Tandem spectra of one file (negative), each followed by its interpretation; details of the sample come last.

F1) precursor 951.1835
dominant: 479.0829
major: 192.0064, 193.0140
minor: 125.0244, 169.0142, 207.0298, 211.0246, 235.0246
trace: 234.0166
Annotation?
The ion is C44H39O24-. CE 27.5.
Peak assignments: m/z 479.0829 C21H19O13-; m/z 235.0246 C11H7O6-; m/z 211.0246 C9H7O6-; m/z 207.0298 C10H7O5-; m/z 193.0140 C9H5O5-; m/z 169.0142 C7H5O5-; m/z 125.0244 C6H5O3-

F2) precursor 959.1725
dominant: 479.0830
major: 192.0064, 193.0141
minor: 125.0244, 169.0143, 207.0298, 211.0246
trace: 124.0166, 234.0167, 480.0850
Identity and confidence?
The ion is C42H39O26-. CE 27.5.
Peak assignments: m/z 479.0830 C21H19O13-; m/z 211.0246 C9H7O6-; m/z 207.0298 C10H7O5-; m/z 193.0141 C9H5O5-; m/z 169.0143 C7H5O5-; m/z 125.0244 C6H5O3-

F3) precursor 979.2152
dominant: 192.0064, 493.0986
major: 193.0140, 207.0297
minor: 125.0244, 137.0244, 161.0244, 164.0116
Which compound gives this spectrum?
The ion is C46H43O24-. CE 27.5.
Peak assignments: m/z 493.0986 C22H21O13-; m/z 207.0297 C10H7O5-; m/z 193.0140 C9H5O5-; m/z 161.0244 C9H5O3-; m/z 137.0244 C7H5O3-; m/z 125.0244 C6H5O3-

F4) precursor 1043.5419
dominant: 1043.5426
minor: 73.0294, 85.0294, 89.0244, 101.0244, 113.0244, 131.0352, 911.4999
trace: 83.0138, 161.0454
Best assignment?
Best formula C52H84O21 as [M-H]-; not identified further. CE 27.5.
Peak assignments: m/z 1043.5426 C52H83O21- precursor; m/z 911.4999 C47H75O17-; m/z 161.0454 C6H9O5-; m/z 131.0352 C5H7O4-; m/z 113.0244 C5H5O3-; m/z 101.0244 C4H5O3-; m/z 89.0244 C3H5O3-; m/z 85.0294 C4H5O2-; m/z 83.0138 C4H3O2-; m/z 73.0294 C3H5O2-

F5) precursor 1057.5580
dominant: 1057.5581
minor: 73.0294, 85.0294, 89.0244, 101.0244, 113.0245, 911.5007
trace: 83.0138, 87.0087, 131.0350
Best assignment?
Likely formula C53H86O21 ([M-H]-, ion C53H85O21-). CE 27.5.
Peak assignments: m/z 1057.5581 C53H85O21- precursor; m/z 911.5007 C47H75O17-; m/z 131.0350 C5H7O4-; m/z 113.0245 C5H5O3-; m/z 101.0244 C4H5O3-; m/z 89.0244 C3H5O3-; m/z 87.0087 C3H3O3-; m/z 85.0294 C4H5O2-; m/z 83.0138 C4H3O2-; m/z 73.0294 C3H5O2-

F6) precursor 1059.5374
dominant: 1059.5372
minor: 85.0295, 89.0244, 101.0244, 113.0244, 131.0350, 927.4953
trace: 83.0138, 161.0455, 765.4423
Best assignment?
The ion is C52H83O22-. Likely class: Prenol lipids. CE 27.5.
Peak assignments: m/z 1059.5372 C52H83O22- precursor; m/z 927.4953 C47H75O18-; m/z 765.4423 C41H65O13-; m/z 161.0455 C6H9O5-; m/z 131.0350 C5H7O4-; m/z 113.0244 C5H5O3-; m/z 101.0244 C4H5O3-; m/z 89.0244 C3H5O3-; m/z 85.0295 C4H5O2-; m/z 83.0138 C4H3O2-

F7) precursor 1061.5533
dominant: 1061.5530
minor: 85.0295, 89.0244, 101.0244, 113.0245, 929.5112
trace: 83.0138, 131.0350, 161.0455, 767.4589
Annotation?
Level 3: related to the [M-H]- ion of a known compound, CC1(C)CCC2(COC3OC(CO)C(O)C(O)C3O)C(O)CC3(C)C(=CCC4C5(C)CCC(OC6OC(COC7OC(COC8OCC(O)C(O)C8O)C(O)C(O)C7O)C(O)C(O)C6O)C(C)(C)C5CCC43C)C2C1, with -CH2 (-14.0157 Da). (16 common, 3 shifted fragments) Ion C52H85O22-, neutral C52H86O22. Suggests one CH2 fewer (demethylated form or lower homolog). The link is tentative. CE 27.5.
Peak assignments: m/z 1061.5530 C52H85O22- precursor; m/z 929.5112 C47H77O18-; m/z 767.4589 C41H67O13-; m/z 161.0455 C6H9O5-; m/z 131.0350 C5H7O4-; m/z 113.0245 C5H5O3-; m/z 101.0244 C4H5O3-; m/z 89.0244 C3H5O3-; m/z 85.0295 C4H5O2-; m/z 83.0138 C4H3O2-

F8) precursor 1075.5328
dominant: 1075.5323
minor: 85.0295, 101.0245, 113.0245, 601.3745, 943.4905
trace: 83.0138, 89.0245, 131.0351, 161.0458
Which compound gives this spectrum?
The ion is C52H83O23-. CE 27.5.
Peak assignments: m/z 1075.5323 C52H83O23- precursor; m/z 943.4905 C47H75O19-; m/z 601.3745 C35H53O8-; m/z 161.0458 C6H9O5-; m/z 131.0351 C5H7O4-; m/z 113.0245 C5H5O3-; m/z 101.0245 C4H5O3-; m/z 89.0245 C3H5O3-; m/z 85.0295 C4H5O2-; m/z 83.0138 C4H3O2-

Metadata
Study organism: Ardisia japonica
Instrument: Q Exactive
Data set: Reference metabolome of Ardisia japonica, several tissues, redundant spectra removed
